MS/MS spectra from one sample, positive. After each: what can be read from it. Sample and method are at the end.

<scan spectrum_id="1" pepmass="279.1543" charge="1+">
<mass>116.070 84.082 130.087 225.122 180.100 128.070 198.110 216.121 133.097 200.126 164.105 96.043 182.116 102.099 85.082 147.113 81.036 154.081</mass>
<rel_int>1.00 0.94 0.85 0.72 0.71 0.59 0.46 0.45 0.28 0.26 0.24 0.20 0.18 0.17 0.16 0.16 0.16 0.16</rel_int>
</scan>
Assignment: Likely formula C11H22N2O6 ([M+H]+, ion C11H23N2O6+). Likely class: Carboxylic acids and derivatives. (p = 0.93). Retention time: 0.2 min.
Fragment ions: 225.122 C11H17N2O3+ loss of 3 H2O; 216.121 C10H18NO4+ loss of CH5NO2; 200.126 C10H18NO3+ loss of CH5NO3; 198.110 C10H16NO3+ loss of CH7NO3; 182.116 C10H16NO2+ loss of CH7NO4; 180.100 C10H14NO2+ loss of CH9NO4; 164.105 C10H14NO+; 147.113 C6H15N2O2+; 133.097 C5H13N2O2+; 130.087 C6H12NO2+; 128.070 C6H10NO2+; 116.070 C5H10NO2+; 96.043 C5H6NO+; 84.082 C5H10N+
Candidates for C11H22N2O6 [M+H]+, with the chance of each: NC(CCCCNCC(=O)C(O)C(O)CO)C(=O)O (33%); NC(CCCCNCC1(O)OCC(O)C1O)C(=O)O (26%); something else (41%)

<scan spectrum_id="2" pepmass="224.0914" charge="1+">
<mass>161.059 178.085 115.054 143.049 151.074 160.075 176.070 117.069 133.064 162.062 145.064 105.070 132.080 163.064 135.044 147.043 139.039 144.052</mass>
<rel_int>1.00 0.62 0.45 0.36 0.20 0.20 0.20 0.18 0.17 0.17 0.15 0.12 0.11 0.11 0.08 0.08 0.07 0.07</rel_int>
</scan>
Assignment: Likely formula C11H13NO4 ([M+H]+, ion C11H14NO4+). (p = 0.98). Retention time: 0.3 min.
Fragment ions: 178.085 C10H12NO2+ loss of CH2O2; 176.070 C10H10NO2+ loss of CH4O2; 161.059 C10H9O2+ loss of CH5NO2; 160.075 C10H10NO+ loss of CH2O2 + H2O; 151.074 C9H11O2+ loss of C2H3NO2; 147.043 C9H7O2+ loss of C2H7NO2; 145.064 C10H9O+ loss of CH5NO3; 143.049 C10H7O+ loss of CH7NO3; 139.039 C7H7O3+ loss of C4H7NO; 135.044 C8H7O2+ loss of C3H7NO2; 133.064 C9H9O+ loss of C2H5NO3; 132.080 C9H10N+ loss of C2H4O4; 117.069 C9H9+; 115.054 C9H7+; 105.070 C8H9+
Candidates for C11H13NO4 [M+H]+, with the chance of each: CC1(C(=O)O)NCCc2cc(O)c(O)cc21 (33%); CC1NC(C(=O)O)Cc2cc(O)c(O)cc21 (17%); something else (50%)

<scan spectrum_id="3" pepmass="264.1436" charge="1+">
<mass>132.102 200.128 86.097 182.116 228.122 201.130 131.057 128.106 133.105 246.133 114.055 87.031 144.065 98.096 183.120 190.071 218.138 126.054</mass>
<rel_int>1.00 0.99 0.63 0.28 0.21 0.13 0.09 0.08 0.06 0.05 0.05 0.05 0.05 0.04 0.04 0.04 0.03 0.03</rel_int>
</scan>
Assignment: Likely formula C11H21NO6 ([M+H]+, ion C11H22NO6+). Likely class: Carboxylic acids and derivatives. (p = 0.96). Retention time: 0.4 min.
Fragment ions: 246.133 C11H20NO5+ loss of H2O; 228.122 C11H18NO4+ loss of 2 H2O; 200.128 C10H18NO3+ loss of CH2O2 + H2O; 182.116 C10H16NO2+ loss of CH6O4; 144.065 C6H10NO3+; 132.102 C6H14NO2+; 128.106 C7H14NO+; 114.055 C5H8NO2+; 98.096 C6H12N+; 86.097 C5H12N+
Candidates for C11H21NO6 [M+H]+, with the chance of each: CC(C)CC(NCC(=O)C(O)C(O)CO)C(=O)O (19%); CC(C)CC(NCC1(O)OCC(O)C1O)C(=O)O (in silico) (16%); something else (65%)

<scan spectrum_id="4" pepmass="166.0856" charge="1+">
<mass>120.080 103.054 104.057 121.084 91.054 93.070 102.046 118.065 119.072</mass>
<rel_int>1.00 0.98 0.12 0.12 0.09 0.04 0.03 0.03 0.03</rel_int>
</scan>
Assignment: [M+H]+, C9H11NO2, c1cccc(CC(N)C(=O)O)c1, Phenylalanine [level 2]. Class: Organic acids and derivatives / Carboxylic acids and derivatives. Retention time: 0.4 min.
Fragment ions: 120.080 C8H10N+ phenylalanine immonium; 103.054 C8H7+ loss of CH5NO2; 93.070 C7H9+ (*Cc1ccccc1); 91.054 C7H7+ benzyl/tropylium

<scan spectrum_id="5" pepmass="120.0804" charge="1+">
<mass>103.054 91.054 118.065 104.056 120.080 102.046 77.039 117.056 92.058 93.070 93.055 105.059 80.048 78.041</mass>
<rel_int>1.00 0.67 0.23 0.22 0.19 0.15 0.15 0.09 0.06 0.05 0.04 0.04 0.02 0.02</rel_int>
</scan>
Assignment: The ion is C8H10N+. (p = 1.00) Co-elutes with scan 4, which gives this ion as a fragment: possibly formed in the source. Retention time: 0.5 min.
Fragment ions: 120.080 C8H10N+ precursor; 103.054 C8H7+ loss of NH3; 93.070 C7H9+ loss of HCN; 91.054 C7H7+ loss of CH3N; 77.039 C6H5+ loss of C2H5N

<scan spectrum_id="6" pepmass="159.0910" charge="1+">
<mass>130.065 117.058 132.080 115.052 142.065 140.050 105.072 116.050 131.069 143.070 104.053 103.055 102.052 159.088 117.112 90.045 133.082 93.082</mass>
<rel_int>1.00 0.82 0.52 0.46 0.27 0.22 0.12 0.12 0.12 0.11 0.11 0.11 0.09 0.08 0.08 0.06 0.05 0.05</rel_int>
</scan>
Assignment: Likely formula C10H10N2 ([M+H]+, ion C10H11N2+). Likely class: Indoles and derivatives. (p = 0.93). Retention time: 0.9 min.
Fragment ions: 142.065 C10H8N+ loss of NH3; 132.080 C9H10N+ loss of HCN; 130.065 C9H8N+ loss of CH3N; 116.050 C8H6N+ loss of C2H5N; 115.052 C9H7+ loss of CH4N2; 103.055 C8H7+ loss of C2H4N2
Candidates for C10H10N2 [M+H]+, with the chance of each: 1,2,3,4-tetrahydropyrrolo[2,3-b]indole, c1ccc2c3c([nH]c2c1)NCC3 (39%); 3-(aziridin-2-yl)-1H-indole, c1ccc2c(C3CN3)c[nH]c2c1 (10%); 2-(1H-indol-3-yl)ethanimine, N=CCc1c[nH]c2ccccc12 (6%); something else (45%)

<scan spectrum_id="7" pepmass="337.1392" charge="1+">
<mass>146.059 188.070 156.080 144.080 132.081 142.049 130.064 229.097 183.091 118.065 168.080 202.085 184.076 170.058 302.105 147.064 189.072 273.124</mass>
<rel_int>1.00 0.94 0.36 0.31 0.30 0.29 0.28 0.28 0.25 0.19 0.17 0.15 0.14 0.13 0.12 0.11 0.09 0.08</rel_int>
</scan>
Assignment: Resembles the [M+H]+ spectrum of 1-beta-D-Glucopyranosyl-L-tryptophan (NC(Cc1cn(C2OC(CO)C(O)C(O)C2O)c2ccccc12)C(=O)O, m/z 367.1500); the precursor differs by -CH2O. That gives C16H20N2O6 ([M+H]+). The link is tentative. Retention time: 0.9 min.
Fragment ions: 273.124 C15H17N2O3+ loss of CH2O2 + H2O; 229.097 C13H13N2O2+; 202.085 C12H12NO2+; 188.070 C11H10NO2+; 184.076 C12H10NO+; 183.091 C12H11N2+; 170.058 C11H8NO+; 168.080 C12H10N+; 156.080 C11H10N+; 146.059 C9H8NO+; 144.080 C10H10N+; 142.049 C6H8NO3+; 132.081 C9H10N+; 130.064 C9H8N+; 118.065 C8H8N+

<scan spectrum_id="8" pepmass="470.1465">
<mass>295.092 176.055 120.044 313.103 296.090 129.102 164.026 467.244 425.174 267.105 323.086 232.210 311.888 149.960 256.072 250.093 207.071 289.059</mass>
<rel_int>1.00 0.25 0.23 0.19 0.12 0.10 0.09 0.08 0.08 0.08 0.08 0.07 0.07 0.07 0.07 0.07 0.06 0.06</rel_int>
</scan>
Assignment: No annotation. Retention time: 1.8 min.

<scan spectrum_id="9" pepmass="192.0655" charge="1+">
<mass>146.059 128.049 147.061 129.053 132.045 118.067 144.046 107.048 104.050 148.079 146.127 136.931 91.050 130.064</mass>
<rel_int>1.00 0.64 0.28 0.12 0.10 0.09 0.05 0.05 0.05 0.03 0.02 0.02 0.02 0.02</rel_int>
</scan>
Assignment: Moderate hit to (2-oxo-2,3-dihydro-1H-indol-3-yl)acetic acid, C(=O)(O)CC1C(O)=Nc2ccccc21; C10H9NO3 as [M+H]+. The formula is firmer than the structure. The spectrum does not separate it from 2-oxo-1,2,3,4-tetrahydroquinoline-4-carboxylic acid (O=C1CC(C(=O)O)c2ccccc2N1). Class: Organoheterocyclic compounds > Indoles and derivatives. Retention time: 2.3 min.
Fragment ions: 146.059 C9H8NO+ loss of CH2O2; 132.045 C8H6NO+ loss of C2H4O2; 128.049 C9H6N+ loss of CH2O2 + H2O; 104.050 C7H6N+ loss of C3H4O3

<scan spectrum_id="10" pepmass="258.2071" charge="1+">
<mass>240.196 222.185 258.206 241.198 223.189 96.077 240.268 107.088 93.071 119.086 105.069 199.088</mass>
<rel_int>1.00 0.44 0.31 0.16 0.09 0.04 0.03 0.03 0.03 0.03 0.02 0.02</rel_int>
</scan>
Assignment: Likely formula C14H27NO3 ([M+H]+, ion C14H28NO3+). (p = 0.90). Retention time: 2.9 min.
Fragment ions: 258.206 C14H28NO3+ precursor; 240.196 C14H26NO2+ loss of H2O; 222.185 C14H24NO+ loss of 2 H2O
Candidates for C14H27NO3 [M+H]+, with the chance of each: CC1NC(CCCCCCCC(=O)O)CCC1O (12%); something else (88%)

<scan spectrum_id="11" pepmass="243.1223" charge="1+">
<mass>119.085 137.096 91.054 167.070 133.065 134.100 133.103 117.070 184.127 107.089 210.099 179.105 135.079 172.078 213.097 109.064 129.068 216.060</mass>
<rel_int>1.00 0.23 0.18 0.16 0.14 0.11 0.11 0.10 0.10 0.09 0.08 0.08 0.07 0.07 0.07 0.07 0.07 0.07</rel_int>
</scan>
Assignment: The ion is C12H19O5+. This ion alone may not settle the call. (p = 0.93). Retention time: 3.0 min.
Fragment ions: 179.105 C11H15O2+ loss of CH2O2 + H2O; 167.070 C9H11O3+ loss of C3H8O2; 137.096 C9H13O+; 135.079 C9H11O+; 133.065 C9H9O+; 129.068 C10H9+; 119.085 C9H11+; 117.070 C9H9+; 109.064 C7H9O+; 91.054 C7H7+

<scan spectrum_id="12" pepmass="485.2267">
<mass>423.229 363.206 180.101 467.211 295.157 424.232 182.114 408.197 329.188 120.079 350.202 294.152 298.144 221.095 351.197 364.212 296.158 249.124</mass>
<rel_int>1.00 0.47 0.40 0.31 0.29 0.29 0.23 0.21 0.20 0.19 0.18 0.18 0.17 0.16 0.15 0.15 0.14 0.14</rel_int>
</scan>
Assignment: No confident match or formula. Retention time: 3.0 min.

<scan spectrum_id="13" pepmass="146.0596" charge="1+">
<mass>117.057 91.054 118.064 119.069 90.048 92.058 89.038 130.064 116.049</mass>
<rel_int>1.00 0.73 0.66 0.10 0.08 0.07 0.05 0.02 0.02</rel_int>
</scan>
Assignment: The ion is C9H8NO+. (p = 1.00). Retention time: 3.1 min.
Fragment ions: 118.064 C8H8N+ loss of CO; 91.054 C7H7+ loss of C2HNO; 89.038 C7H5+ loss of C2H3NO

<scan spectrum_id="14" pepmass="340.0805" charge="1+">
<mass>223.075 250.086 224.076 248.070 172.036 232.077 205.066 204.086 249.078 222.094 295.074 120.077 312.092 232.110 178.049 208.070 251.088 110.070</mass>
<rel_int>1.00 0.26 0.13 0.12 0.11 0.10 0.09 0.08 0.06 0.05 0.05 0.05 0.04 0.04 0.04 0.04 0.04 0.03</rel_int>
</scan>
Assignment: Likely formula C18H13NO6 ([M+H]+, ion C18H14NO6+). (p = 0.91). Retention time: 3.3 min.
Fragment ions: 250.086 C16H12NO2+ loss of C2H2O4; 248.070 C16H10NO2+ loss of C2H4O4; 223.075 C15H11O2+; 172.036 C10H6NO2+
Candidates for C18H13NO6 [M+H]+, with the chance of each: 3,4-bis(4-hydroxyphenyl)-1H-pyrrole-2,5-dicarboxylic acid, O=C(O)c1[nH]c(C(=O)O)c(-c2ccc(O)cc2)c1-c1ccc(O)cc1 (38%); 3,4-bis(3-hydroxyphenyl)-1H-pyrrole-2,5-dicarboxylic acid, O=C(O)c1[nH]c(C(=O)O)c(-c2cccc(O)c2)c1-c1cccc(O)c1 (12%); O=C(O)c1ccc2nc(C(=O)O)cc(Cc3ccc(O)c(O)c3)c2c1 (11%); O=C(O)c1cc2cc(O)c(O)cc2c(Cc2ccc3c(c2)OCO3)n1 (4%); O=C(O)c1ccc2c(c1)C(=O)N(C(Cc1ccccc1)C(=O)O)C2=O (3%); something else (32%)

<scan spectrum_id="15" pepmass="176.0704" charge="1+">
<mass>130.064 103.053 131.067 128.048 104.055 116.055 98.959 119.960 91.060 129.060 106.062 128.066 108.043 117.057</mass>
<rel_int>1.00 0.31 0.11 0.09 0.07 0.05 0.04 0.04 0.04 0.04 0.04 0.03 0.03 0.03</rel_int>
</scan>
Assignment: Neutral formula C10H9NO2 ([M+H]+); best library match Indole-3-acetic acid, SMILES O=C(O)Cc1c[nH]c2ccccc12. Belongs to Organoheterocyclic compounds / Indoles and derivatives. Retention time: 3.3 min.
Fragment ions: 130.064 C9H8N+ indolylmethyl (quinolinium); 128.048 C9H6N+ loss of CH4O2; 103.053 C8H7+ loss of C2H3NO2

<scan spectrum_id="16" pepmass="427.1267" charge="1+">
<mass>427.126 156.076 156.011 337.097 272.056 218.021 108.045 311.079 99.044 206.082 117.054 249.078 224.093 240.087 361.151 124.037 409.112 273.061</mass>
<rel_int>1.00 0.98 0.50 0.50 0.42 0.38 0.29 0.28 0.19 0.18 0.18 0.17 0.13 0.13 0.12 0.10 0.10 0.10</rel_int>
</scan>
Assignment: Likely formula C17H22N4O7S ([M+H]+, ion C17H23N4O7S+). Likely class: Benzene and substituted derivatives. (p = 0.92). Retention time: 3.6 min.
Fragment ions: 427.126 C17H23N4O7S+ precursor; 409.112 C17H21N4O6S+ loss of H2O; 361.151 C17H21N4O5+ loss of H2O2S; 337.097 C14H17N4O4S+ loss of C3H6O3; 311.079 C12H15N4O4S+; 224.093 C8H18NO4S+; 156.076 C6H10N3O2+; 156.011 C6H6NO2S+; 117.054 C5H9O3+; 108.045 C6H6NO+; 99.044 C5H7O2+

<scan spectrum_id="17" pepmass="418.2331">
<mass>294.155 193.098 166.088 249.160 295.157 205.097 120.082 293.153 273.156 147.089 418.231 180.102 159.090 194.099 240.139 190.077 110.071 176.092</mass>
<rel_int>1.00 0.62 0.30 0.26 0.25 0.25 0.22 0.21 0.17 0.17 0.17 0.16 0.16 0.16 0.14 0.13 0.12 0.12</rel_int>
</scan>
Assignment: Unknown. Retention time: 3.6 min.

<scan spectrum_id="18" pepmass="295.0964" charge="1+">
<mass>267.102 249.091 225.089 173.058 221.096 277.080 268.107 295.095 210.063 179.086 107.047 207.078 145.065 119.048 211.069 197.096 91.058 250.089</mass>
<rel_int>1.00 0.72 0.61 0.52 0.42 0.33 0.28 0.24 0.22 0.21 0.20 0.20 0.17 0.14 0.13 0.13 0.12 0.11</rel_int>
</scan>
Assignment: The ion is C18H15O4+. (p = 1.00). Retention time: 3.7 min.
Fragment ions: 295.095 C18H15O4+ precursor; 267.102 C17H15O3+ loss of CO; 249.091 C17H13O2+ loss of CH2O2; 225.089 C15H13O2+ loss of C3H2O2; 221.096 C16H13O+ loss of C2H2O3; 207.078 C15H11O+ loss of C3H4O3; 197.096 C14H13O+ loss of C4H2O3; 179.086 C14H11+; 173.058 C11H9O2+; 145.065 C10H9O+; 119.048 C8H7O+; 107.047 C7H7O+

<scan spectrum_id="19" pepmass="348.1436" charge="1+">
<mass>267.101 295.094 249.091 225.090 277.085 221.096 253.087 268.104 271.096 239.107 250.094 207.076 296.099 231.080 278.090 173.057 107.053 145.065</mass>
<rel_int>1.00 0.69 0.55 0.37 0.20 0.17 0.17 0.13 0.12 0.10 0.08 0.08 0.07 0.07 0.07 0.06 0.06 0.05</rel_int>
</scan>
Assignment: Likely formula C18H18O6 ([M+NH4]+, ion C18H22NO6+). (p = 0.95). Retention time: 3.7 min.
Fragment ions: 295.094 C18H15O4+ loss of 2 H2O + NH3; 277.085 C18H13O3+ loss of H9NO3; 271.096 C16H15O4+ loss of C2H7NO2; 267.101 C17H15O3+ loss of CH7NO3; 253.087 C16H13O3+ loss of C2H9NO3; 249.091 C17H13O2+ loss of CH9NO4; 239.107 C16H15O2+; 231.080 C17H11O+; 225.090 C15H13O2+; 221.096 C16H13O+; 173.057 C11H9O2+; 145.065 C10H9O+
Candidates for C18H18O6 [M+NH4]+, with the chance of each: O=C(O)CCc1ccc(O)c(-c2cc(CCC(=O)O)ccc2O)c1 (9%); 2,2-bis(3-hydroxyphenyl)hexanedioic acid, O=C(O)CCCC(C(=O)O)(c1cccc(O)c1)c1cccc(O)c1 (4%); O=C(O)CCc1cccc(O)c1-c1c(O)cccc1CCC(=O)O (in silico) (3%); something else (84%)

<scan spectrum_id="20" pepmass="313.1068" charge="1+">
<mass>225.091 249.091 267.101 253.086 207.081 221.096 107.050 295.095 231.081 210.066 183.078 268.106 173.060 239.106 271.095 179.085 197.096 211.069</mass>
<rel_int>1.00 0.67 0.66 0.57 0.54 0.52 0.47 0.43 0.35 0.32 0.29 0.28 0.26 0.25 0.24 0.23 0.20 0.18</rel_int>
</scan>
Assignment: Likely formula C18H16O5 ([M+H]+, ion C18H17O5+). (p = 0.87). Retention time: 3.7 min.
Fragment ions: 295.095 C18H15O4+ loss of H2O; 271.095 C16H15O4+ loss of C2H2O; 267.101 C17H15O3+ loss of CH2O2; 253.086 C16H13O3+ loss of C2H4O2; 249.091 C17H13O2+ loss of CH2O2 + H2O; 239.106 C16H15O2+ loss of C2H2O3; 231.081 C17H11O+ loss of CH6O4; 225.091 C15H13O2+ loss of C3H4O3; 221.096 C16H13O+ loss of C2H4O4; 207.081 C15H11O+; 197.096 C14H13O+; 183.078 C13H11O+; 179.085 C14H11+; 173.060 C11H9O2+; 107.050 C7H7O+

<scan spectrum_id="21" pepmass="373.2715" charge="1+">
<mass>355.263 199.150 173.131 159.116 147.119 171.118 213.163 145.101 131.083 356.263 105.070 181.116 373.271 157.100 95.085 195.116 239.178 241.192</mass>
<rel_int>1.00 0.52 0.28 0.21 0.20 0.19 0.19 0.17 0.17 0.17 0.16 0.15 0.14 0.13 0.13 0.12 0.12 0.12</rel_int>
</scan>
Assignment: The ion is C24H37O3+. Likely class: Steroids and steroid derivatives. (p = 0.98). Retention time: 4.1 min.
Fragment ions: 373.271 C24H37O3+ precursor; 355.263 C24H35O2+ loss of H2O; 241.192 C18H25+; 239.178 C18H23+; 213.163 C16H21+; 195.116 C15H15+; 173.131 C13H17+; 159.116 C12H15+; 157.100 C12H13+; 145.101 C11H13+; 105.070 C8H9+; 95.085 C7H11+

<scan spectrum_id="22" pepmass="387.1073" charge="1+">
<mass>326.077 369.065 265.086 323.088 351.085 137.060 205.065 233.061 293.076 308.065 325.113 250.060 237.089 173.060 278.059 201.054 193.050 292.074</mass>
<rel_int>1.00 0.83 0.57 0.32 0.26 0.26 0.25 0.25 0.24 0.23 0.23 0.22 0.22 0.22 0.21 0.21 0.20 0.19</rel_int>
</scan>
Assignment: Likely formula C20H18O8 ([M+H]+, ion C20H19O8+). (p = 0.96). Retention time: 4.1 min.
Fragment ions: 351.085 C20H15O6+ loss of 2 H2O; 323.088 C19H15O5+ loss of CH2O2 + H2O; 293.076 C18H13O4+ loss of C2H6O4; 265.086 C17H13O3+; 237.089 C16H13O2+; 233.061 C16H9O2+; 205.065 C15H9O+; 201.054 C12H9O3+; 193.050 C10H9O4+; 173.060 C11H9O2+; 137.060 C8H9O2+
Candidates for C20H18O8 [M+H]+, with the chance of each: DCA-CC, COc1cc(C2Oc3c(OC)cc(C=CC(=O)O)cc3C2C(=O)O)ccc1O (30%); COc1cc(C=C(C(=O)O)C(=Cc2ccc(O)c(OC)c2)C(=O)O)ccc1O (10%); 8,5'-Diferulic acid, COc1cc(C=C(C(=O)O)c2cc(C=CC(=O)O)cc(OC)c2O)ccc1O (8%); COc1cc(C=C(C(=O)O)c2c(C=CC(=O)O)ccc(OC)c2O)ccc1O (7%); 3,4-bis(4-hydroxy-3-methoxyphenyl)hexa-2,4-dienedioic acid, COc1cc(C(=CC(=O)O)C(=CC(=O)O)c2ccc(O)c(OC)c2)ccc1O (3%); something else (42%)

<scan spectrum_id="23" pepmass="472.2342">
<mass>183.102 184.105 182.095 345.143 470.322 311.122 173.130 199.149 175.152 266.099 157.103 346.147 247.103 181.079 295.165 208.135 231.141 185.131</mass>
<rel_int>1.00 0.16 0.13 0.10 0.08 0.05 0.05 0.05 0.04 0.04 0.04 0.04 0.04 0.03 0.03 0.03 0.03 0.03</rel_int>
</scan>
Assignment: Unassigned. Retention time: 4.3 min.

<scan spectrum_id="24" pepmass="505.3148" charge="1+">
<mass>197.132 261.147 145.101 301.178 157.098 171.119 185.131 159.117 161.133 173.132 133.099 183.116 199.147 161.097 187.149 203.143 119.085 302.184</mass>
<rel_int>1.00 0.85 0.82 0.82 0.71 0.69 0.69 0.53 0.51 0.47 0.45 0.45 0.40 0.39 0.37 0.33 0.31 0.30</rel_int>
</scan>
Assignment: The ion is C29H45O7+. (p = 0.99). Retention time: 4.4 min.
Fragment ions: 301.178 C19H25O3+; 261.147 C16H21O3+; 203.143 C14H19O+; 199.147 C15H19+; 197.132 C15H17+; 187.149 C14H19+; 185.131 C14H17+; 183.116 C14H15+; 173.132 C13H17+; 161.133 C12H17+; 159.117 C12H15+; 157.098 C12H13+; 145.101 C11H13+; 133.099 C10H13+; 119.085 C9H11+
Candidates for C29H44O7 [M+H]+, with the chance of each: COC(=O)CCC(C)C1CCC2C3C(OC(C)=O)CC4CC(OC(C)=O)CCC4(C)C3CC(=O)C12C (5%); COC(=O)CCC(C)C1CCC2C3C(OC(C)=O)CC4C(OC(C)=O)C(=O)CCC4(C)C3CCC12C (4%); COC(=O)CCC(C)C1CCC2C3CCC4CC(OC(C)=O)CCC4(C)C3C(=O)C(OC(C)=O)C12C (4%); something else (87%)

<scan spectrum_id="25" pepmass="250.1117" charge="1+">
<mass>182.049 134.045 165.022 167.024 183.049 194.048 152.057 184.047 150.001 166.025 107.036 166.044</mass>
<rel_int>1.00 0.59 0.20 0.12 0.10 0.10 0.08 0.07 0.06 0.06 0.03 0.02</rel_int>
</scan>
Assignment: Likely formula C11H15N5S ([M+H]+, ion C11H16N5S+). Likely class: Imidazopyrimidines. (p = 0.97). Retention time: 4.5 min.
Fragment ions: 194.048 C7H8N5S+ loss of C4H8; 182.049 C6H8N5S+ loss of C5H8; 165.022 C6H5N4S+ loss of C5H11N; 134.045 C5H4N5+
Candidates for C11H15N5S [M+H]+, with the chance of each: N-(3-methylbut-2-enyl)-2-methylsulfanyl-7H-purin-6-amine, CSc1nc(NCC=C(C)C)c2[nH]cnc2n1 (34%); something else (66%)

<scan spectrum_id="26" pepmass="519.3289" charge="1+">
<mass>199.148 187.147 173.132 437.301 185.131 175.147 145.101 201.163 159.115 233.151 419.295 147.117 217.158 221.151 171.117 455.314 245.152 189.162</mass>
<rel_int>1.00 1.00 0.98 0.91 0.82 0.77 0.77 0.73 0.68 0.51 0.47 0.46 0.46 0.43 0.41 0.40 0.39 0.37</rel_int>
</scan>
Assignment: Likely formula C30H46O7 ([M+H]+, ion C30H47O7+). Likely class: Prenol lipids. (p = 0.97). Retention time: 4.6 min.
Fragment ions: 455.314 C29H43O4+ loss of CH2O2 + H2O; 437.301 C29H41O3+ loss of CH6O4; 245.152 C16H21O2+; 233.151 C15H21O2+; 221.151 C14H21O2+; 217.158 C15H21O+; 201.163 C15H21+; 199.148 C15H19+; 189.162 C14H21+; 187.147 C14H19+; 185.131 C14H17+; 175.147 C13H19+; 173.132 C13H17+; 171.117 C13H15+; 159.115 C12H15+; 147.117 C11H15+; 145.101 C11H13+

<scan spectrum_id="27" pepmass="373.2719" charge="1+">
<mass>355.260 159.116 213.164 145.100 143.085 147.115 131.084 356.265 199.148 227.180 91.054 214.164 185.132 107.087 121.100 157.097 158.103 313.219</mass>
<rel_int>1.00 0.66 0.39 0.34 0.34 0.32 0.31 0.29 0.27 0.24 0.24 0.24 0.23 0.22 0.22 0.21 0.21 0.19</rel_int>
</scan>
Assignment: The ion is C24H37O3+. Likely class: Steroids and steroid derivatives. (p = 0.97). Retention time: 4.7 min.
Fragment ions: 355.260 C24H35O2+ loss of H2O; 227.180 C17H23+; 213.164 C16H21+; 199.148 C15H19+; 185.132 C14H17+; 159.116 C12H15+; 147.115 C11H15+; 145.100 C11H13+; 143.085 C11H11+; 131.084 C10H11+; 121.100 C9H13+; 91.054 C7H7+

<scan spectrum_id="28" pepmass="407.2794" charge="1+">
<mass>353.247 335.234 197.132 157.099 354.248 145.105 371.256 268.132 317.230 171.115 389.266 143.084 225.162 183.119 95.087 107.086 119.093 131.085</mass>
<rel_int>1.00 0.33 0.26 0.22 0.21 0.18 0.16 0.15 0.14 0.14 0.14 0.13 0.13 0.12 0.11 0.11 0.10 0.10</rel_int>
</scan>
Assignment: The ion is C24H39O5+. Likely class: Steroids and steroid derivatives. (p = 0.96). Retention time: 4.8 min.
Fragment ions: 389.266 C24H37O4+ loss of H2O; 371.256 C24H35O3+ loss of 2 H2O; 353.247 C24H33O2+ loss of 3 H2O; 335.234 C24H31O+ loss of H8O4; 317.230 C17H33O5+ loss of C7H6; 197.132 C15H17+; 171.115 C13H15+; 157.099 C12H13+; 143.084 C11H11+; 131.085 C10H11+; 107.086 C8H11+

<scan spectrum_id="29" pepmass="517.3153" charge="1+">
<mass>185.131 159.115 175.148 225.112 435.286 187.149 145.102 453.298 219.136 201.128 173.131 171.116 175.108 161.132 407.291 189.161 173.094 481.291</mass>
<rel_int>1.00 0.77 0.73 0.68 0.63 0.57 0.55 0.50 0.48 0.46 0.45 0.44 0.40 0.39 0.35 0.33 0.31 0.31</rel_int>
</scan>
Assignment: Likely formula C30H44O7 ([M+H]+, ion C30H45O7+). (p = 0.92). Retention time: 4.9 min.
Fragment ions: 481.291 C30H41O5+ loss of 2 H2O; 453.298 C29H41O4+ loss of CH2O2 + H2O; 435.286 C29H39O3+ loss of CH6O4; 407.291 C28H39O2+; 225.112 C12H17O4+; 219.136 C14H19O2+; 201.128 C14H17O+; 189.161 C14H21+; 187.149 C14H19+; 185.131 C14H17+; 175.148 C13H19+; 173.131 C13H17+; 173.094 C12H13O+; 171.116 C13H15+; 161.132 C12H17+; 159.115 C12H15+; 145.102 C11H13+

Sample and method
Species: Mus musculus
Instrument: impact
Study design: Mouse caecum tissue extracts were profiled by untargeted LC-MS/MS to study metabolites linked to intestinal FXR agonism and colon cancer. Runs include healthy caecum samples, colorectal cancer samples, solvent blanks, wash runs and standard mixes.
Material: caecum tissue
Extract: methanol-water (1:1)
Method: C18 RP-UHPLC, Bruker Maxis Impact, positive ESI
Health: healthy
Project: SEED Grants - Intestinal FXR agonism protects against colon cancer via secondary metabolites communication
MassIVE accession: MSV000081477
